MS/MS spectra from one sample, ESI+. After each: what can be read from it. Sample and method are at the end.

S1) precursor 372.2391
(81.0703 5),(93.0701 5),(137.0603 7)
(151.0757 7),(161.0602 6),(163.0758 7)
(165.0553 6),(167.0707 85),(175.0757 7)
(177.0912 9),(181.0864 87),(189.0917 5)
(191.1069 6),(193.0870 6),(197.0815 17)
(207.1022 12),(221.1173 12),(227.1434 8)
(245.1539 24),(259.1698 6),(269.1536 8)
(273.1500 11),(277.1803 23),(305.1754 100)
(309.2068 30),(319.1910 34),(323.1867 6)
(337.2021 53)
Ion C19H34NO6+, likely [M+NH4]+ of C19H30O6; structure open. RT 10.3 min.
Annotated peaks: 337.2021 = C19H29O5+ (loss of H2O + NH3); 323.1867 = C18H27O5+ (loss of CH7NO); 319.1910 = C19H27O4+ (loss of 2 H2O + NH3); 309.2068 = C18H29O4+ (loss of CH5NO2); 305.1754 = C18H25O4+ (loss of CH9NO2); 277.1803 = C17H25O3+ (loss of C2H9NO3); 269.1536 = C18H21O2+; 259.1698 = C17H23O2+; 245.1539 = C16H21O2+; 227.1434 = C16H19O+; 197.0815 = C10H13O4+; 193.0870 = C11H13O3+; 191.1069 = C12H15O2+; 189.0917 = C12H13O2+; 181.0864 = C10H13O3+; 177.0912 = C11H13O2+; 175.0757 = C11H11O2+; 167.0707 = C9H11O3+; 165.0553 = C9H9O3+; 163.0758 = C10H11O2+; 161.0602 = C10H9O2+; 151.0757 = C9H11O2+; 137.0603 = C8H9O2+; 93.0701 = C7H9+; 81.0703 = C6H9+
Chance of each structure for C19H30O6 [M+NH4]+: COc1c(O)c(C)c(CCCCCCCCCC(=O)O)c(O)c1OC (in silico), p=11%; none of these, p=89%

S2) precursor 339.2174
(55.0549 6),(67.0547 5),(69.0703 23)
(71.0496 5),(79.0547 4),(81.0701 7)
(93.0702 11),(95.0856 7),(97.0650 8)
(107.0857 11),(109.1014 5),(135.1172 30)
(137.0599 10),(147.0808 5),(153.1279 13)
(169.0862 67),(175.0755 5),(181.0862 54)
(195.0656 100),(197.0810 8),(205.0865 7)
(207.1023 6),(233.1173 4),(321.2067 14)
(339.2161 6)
The ion is C19H31O5+. RT 10.3 min.
Annotated peaks: 339.2161 = precursor; 321.2067 = C19H29O4+ (loss of H2O); 207.1023 = C12H15O3+; 197.0810 = C10H13O4+; 195.0656 = C10H11O4+; 181.0862 = C10H13O3+; 175.0755 = C11H11O2+; 169.0862 = C9H13O3+; 153.1279 = C10H17O+; 147.0808 = C10H11O+; 137.0599 = C8H9O2+; 135.1172 = C10H15+; 109.1014 = C8H13+; 107.0857 = C8H11+; 97.0650 = C6H9O+; 95.0856 = C7H11+; 93.0702 = C7H9+; 81.0701 = C6H9+; 79.0547 = C6H7+; 71.0496 = C4H7O+; 69.0703 = C5H9+; 67.0547 = C5H7+; 55.0549 = C4H7+

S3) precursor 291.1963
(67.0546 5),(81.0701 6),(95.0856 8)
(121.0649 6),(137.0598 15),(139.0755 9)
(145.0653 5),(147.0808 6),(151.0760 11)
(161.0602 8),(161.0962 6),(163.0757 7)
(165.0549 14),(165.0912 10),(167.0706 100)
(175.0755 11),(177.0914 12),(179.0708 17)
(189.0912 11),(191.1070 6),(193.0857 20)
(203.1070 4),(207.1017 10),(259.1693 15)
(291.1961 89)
The ion is C18H27O3+. RT 10.4 min.
Annotated peaks: 291.1961 = precursor; 259.1693 = C17H23O2+ (loss of CH4O); 207.1017 = C12H15O3+ (loss of C6H12); 203.1070 = C13H15O2+ (loss of C5H12O); 193.0857 = C11H13O3+ (loss of C7H14); 191.1070 = C12H15O2+; 189.0912 = C12H13O2+; 179.0708 = C10H11O3+; 177.0914 = C11H13O2+; 175.0755 = C11H11O2+; 167.0706 = C9H11O3+; 165.0912 = C10H13O2+; 165.0549 = C9H9O3+; 163.0757 = C10H11O2+; 161.0962 = C11H13O+; 161.0602 = C10H9O2+; 151.0760 = C9H11O2+; 147.0808 = C10H11O+; 145.0653 = C10H9O+; 139.0755 = C8H11O2+; 137.0598 = C8H9O2+; 121.0649 = C8H9O+; 95.0856 = C7H11+; 81.0701 = C6H9+; 67.0546 = C5H7+

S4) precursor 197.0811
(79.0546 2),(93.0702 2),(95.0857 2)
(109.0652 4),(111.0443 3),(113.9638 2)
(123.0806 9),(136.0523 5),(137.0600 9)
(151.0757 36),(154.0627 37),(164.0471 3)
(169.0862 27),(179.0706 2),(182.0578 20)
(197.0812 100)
The ion is C10H13O4+. RT 10.4 min.
Annotated peaks: 197.0812 = precursor; 182.0578 = C9H10O4+•; 179.0706 = C10H11O3+ (loss of H2O); 169.0862 = C9H13O3+ (loss of CO); 154.0627 = C8H10O3+•; 151.0757 = C9H11O2+ (loss of CH2O2); 137.0600 = C8H9O2+ (loss of C2H4O2); 136.0523 = C8H8O2+•; 123.0806 = C8H11O+ (loss of C2H2O3); 111.0443 = C6H7O2+ (loss of C4H6O2); 109.0652 = C7H9O+ (loss of C3H4O3); 95.0857 = C7H11+; 93.0702 = C7H9+; 79.0546 = C6H7+

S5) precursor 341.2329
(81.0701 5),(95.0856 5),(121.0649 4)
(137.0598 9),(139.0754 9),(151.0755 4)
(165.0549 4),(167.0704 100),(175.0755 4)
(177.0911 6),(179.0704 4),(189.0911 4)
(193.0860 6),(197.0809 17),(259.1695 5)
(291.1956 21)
Ion C19H33O5+, likely [M+H]+ of C19H32O5; structure open. RT 10.4 min.
Annotated peaks: 291.1956 = C18H27O3+ (loss of CH6O2); 259.1695 = C17H23O2+ (loss of C2H10O3); 197.0809 = C10H13O4+; 179.0704 = C10H11O3+; 177.0911 = C11H13O2+; 175.0755 = C11H11O2+; 167.0704 = C9H11O3+; 165.0549 = C9H9O3+; 151.0755 = C9H11O2+; 139.0754 = C8H11O2+; 137.0598 = C8H9O2+; 121.0649 = C8H9O+; 95.0856 = C7H11+; 81.0701 = C6H9+
Chance of each structure for C19H32O5 [M+H]+: COc1c(O)c(C)c(CCCCCCCCCCO)c(O)c1OC, p=23%; COC1C(=O)C(C)=CC(=O)C1(CCCCCCCCCCO)OC, p=6%; COc1cc(O)c(OC)c(CCCCCCCCCCCO)c1O (in silico), p=4%; none of these, p=67%

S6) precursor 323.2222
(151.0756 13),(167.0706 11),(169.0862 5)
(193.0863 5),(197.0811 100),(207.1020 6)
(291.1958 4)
decylubiquinone, CCCCCCCCCCC1=C(C)C(=O)C(OC)=C(OC)C1=O or a close isomer (C19H30O4, [M+H]+). Class: Prenol lipids. RT 10.4 min.
Annotated peaks: 291.1958 = C18H27O3+ (loss of CH4O); 207.1020 = C12H15O3+; 197.0811 = C10H13O4+; 193.0863 = C11H13O3+; 169.0862 = C9H13O3+; 167.0706 = C9H11O3+; 151.0756 = C9H11O2+
Chance of each structure for C19H30O4 [M+H]+: decylubiquinone, CCCCCCCCCCC1=C(C)C(=O)C(OC)=C(OC)C1=O, p=92%; none of these, p=8%

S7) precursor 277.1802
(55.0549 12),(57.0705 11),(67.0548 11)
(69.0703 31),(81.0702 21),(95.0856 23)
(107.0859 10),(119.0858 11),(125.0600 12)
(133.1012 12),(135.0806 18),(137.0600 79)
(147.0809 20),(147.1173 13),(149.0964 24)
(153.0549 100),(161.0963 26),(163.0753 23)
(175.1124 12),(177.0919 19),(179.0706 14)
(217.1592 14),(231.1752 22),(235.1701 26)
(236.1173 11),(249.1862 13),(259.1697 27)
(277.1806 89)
The ion is C17H25O3+. RT 10.4 min.
Annotated peaks: 277.1806 = precursor; 259.1697 = C17H23O2+ (loss of H2O); 249.1862 = C16H25O2+ (loss of CO); 235.1701 = C15H23O2+ (loss of C2H2O); 231.1752 = C16H23O+ (loss of CH2O2); 217.1592 = C15H21O+ (loss of C2H4O2); 179.0706 = C10H11O3+ (loss of C7H14); 177.0919 = C11H13O2+; 175.1124 = C12H15O+; 163.0753 = C10H11O2+; 161.0963 = C11H13O+; 153.0549 = C8H9O3+; 149.0964 = C10H13O+; 147.1173 = C11H15+; 147.0809 = C10H11O+; 137.0600 = C8H9O2+; 135.0806 = C9H11O+; 133.1012 = C10H13+; 125.0600 = C7H9O2+; 119.0858 = C9H11+; 107.0859 = C8H11+; 95.0856 = C7H11+; 81.0702 = C6H9+; 69.0703 = C5H9+; 67.0548 = C5H7+; 57.0705 = C4H9+; 55.0549 = C4H7+

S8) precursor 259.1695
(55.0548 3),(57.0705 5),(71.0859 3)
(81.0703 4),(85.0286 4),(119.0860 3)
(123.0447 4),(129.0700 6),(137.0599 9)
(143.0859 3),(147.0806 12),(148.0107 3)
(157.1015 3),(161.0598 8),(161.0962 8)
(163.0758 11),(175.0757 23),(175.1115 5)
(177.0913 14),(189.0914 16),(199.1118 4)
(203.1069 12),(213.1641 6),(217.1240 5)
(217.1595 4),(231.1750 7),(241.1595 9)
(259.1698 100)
The ion is C17H23O2+. RT 10.5 min.
Annotated peaks: 259.1698 = precursor; 241.1595 = C17H21O+ (loss of H2O); 231.1750 = C16H23O+ (loss of CO); 217.1595 = C15H21O+ (loss of C2H2O); 213.1641 = C16H21+ (loss of CH2O2); 203.1069 = C13H15O2+ (loss of C4H8); 199.1118 = C14H15O+ (loss of C3H8O); 189.0914 = C12H13O2+ (loss of C5H10); 177.0913 = C11H13O2+ (loss of C6H10); 175.1115 = C12H15O+ (loss of C5H8O); 175.0757 = C11H11O2+ (loss of C6H12); 163.0758 = C10H11O2+ (loss of C7H12); 161.0962 = C11H13O+ (loss of C6H10O); 161.0598 = C10H9O2+ (loss of C7H14); 157.1015 = C12H13+; 147.0806 = C10H11O+; 143.0859 = C11H11+; 137.0599 = C8H9O2+; 129.0700 = C10H9+; 123.0447 = C7H7O2+; 119.0860 = C9H11+; 85.0286 = C4H5O2+; 81.0703 = C6H9+; 71.0859 = C5H11+; 57.0705 = C4H9+; 55.0548 = C4H7+

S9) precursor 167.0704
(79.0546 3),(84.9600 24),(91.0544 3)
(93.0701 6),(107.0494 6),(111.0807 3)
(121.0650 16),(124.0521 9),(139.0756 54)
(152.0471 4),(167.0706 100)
The ion is C9H11O3+. Co-elutes with S3, which gives this ion as a fragment: possibly formed in the source. RT 10.5 min.
Annotated peaks: 167.0706 = precursor; 139.0756 = C8H11O2+ (loss of CO); 124.0521 = C7H8O2+•; 121.0650 = C8H9O+ (loss of CH2O2); 111.0807 = C7H11O+ (loss of C2O2); 107.0494 = C7H7O+ (loss of C2H4O2); 93.0701 = C7H9+ (loss of C2H2O3); 91.0544 = C7H7+ (loss of C2H4O3); 79.0546 = C6H7+ (loss of C3H4O3)

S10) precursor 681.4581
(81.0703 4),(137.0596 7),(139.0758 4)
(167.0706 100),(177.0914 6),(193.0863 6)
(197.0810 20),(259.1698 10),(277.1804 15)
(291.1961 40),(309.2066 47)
The ion is C38H65O10+. RT 10.5 min.
Annotated peaks: 309.2066 = C18H29O4+; 291.1961 = C18H27O3+; 277.1804 = C17H25O3+; 259.1698 = C17H23O2+; 197.0810 = C10H13O4+; 193.0863 = C11H13O3+; 177.0914 = C11H13O2+; 167.0706 = C9H11O3+; 139.0758 = C8H11O2+; 137.0596 = C8H9O2+; 81.0703 = C6H9+
Chance of each structure for C19H32O5 [2M+H]+: COc1c(O)c(C)c(CCCCCCCCCCO)c(O)c1OC, p=23%; COC1C(=O)C(C)=CC(=O)C1(CCCCCCCCCCO)OC, p=8%; COC1(OC)CC(=O)C(CCCCCCCCCCO)=C(C)C1=O, p=5%; none of these, p=64%

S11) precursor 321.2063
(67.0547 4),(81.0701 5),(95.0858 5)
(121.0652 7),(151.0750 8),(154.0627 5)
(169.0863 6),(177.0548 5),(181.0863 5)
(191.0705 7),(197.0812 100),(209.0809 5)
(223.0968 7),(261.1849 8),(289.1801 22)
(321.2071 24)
The ion is C19H29O4+. RT 10.5 min.
Annotated peaks: 321.2071 = precursor; 289.1801 = C18H25O3+ (loss of CH4O); 261.1849 = C17H25O2+ (loss of C2H4O2); 223.0968 = C12H15O4+ (loss of C7H14); 209.0809 = C11H13O4+; 197.0812 = C10H13O4+; 191.0705 = C11H11O3+; 181.0863 = C10H13O3+; 177.0548 = C10H9O3+; 169.0863 = C9H13O3+; 151.0750 = C9H11O2+; 121.0652 = C8H9O+; 95.0858 = C7H11+; 81.0701 = C6H9+; 67.0547 = C5H7+
Chance of each structure: idebenone, COC1=C(OC)C(=O)C(CCCCCCCCCCO)=C(C)C1=O as [M+H-H2O]+, p=30%; C=CCCCCCCCCC1=C(C)C(=O)C(OC)=C(OC)C1=O as [M+H]+ (in silico), p=5%; COC1=C(OC)C(=O)C(CCC(C)CCC=C(C)C)=C(C)C1=O as [M+H]+, p=3%; none of these, p=62%

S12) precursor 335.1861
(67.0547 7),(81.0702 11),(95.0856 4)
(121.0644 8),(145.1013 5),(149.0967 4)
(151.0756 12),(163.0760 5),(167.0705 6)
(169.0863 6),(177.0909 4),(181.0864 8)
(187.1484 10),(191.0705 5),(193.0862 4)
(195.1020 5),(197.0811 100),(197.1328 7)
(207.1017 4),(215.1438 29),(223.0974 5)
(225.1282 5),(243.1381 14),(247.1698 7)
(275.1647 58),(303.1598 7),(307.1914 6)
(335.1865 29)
The ion is C19H27O5+. RT 10.7 min.
Annotated peaks: 335.1865 = precursor; 307.1914 = C18H27O4+ (loss of CO); 303.1598 = C18H23O4+ (loss of CH4O); 275.1647 = C17H23O3+ (loss of C2H4O2); 247.1698 = C16H23O2+ (loss of C3H4O3); 243.1381 = C16H19O2+ (loss of C3H8O3); 225.1282 = C16H17O+; 223.0974 = C12H15O4+; 215.1438 = C15H19O+; 207.1017 = C12H15O3+; 197.1328 = C15H17+; 197.0811 = C10H13O4+; 195.1020 = C11H15O3+; 193.0862 = C11H13O3+; 191.0705 = C11H11O3+; 187.1484 = C14H19+; 181.0864 = C10H13O3+; 177.0909 = C11H13O2+; 169.0863 = C9H13O3+; 167.0705 = C9H11O3+; 163.0760 = C10H11O2+; 151.0756 = C9H11O2+; 149.0967 = C10H13O+; 145.1013 = C11H13+; 121.0644 = C8H9O+; 95.0856 = C7H11+; 81.0702 = C6H9+; 67.0547 = C5H7+

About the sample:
Species: Mus musculus
MS platform: Q Exactive
Study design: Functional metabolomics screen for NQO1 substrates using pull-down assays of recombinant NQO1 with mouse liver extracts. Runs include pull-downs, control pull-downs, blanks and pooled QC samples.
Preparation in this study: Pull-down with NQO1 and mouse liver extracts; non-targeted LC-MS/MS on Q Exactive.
Material: liver extract
Title: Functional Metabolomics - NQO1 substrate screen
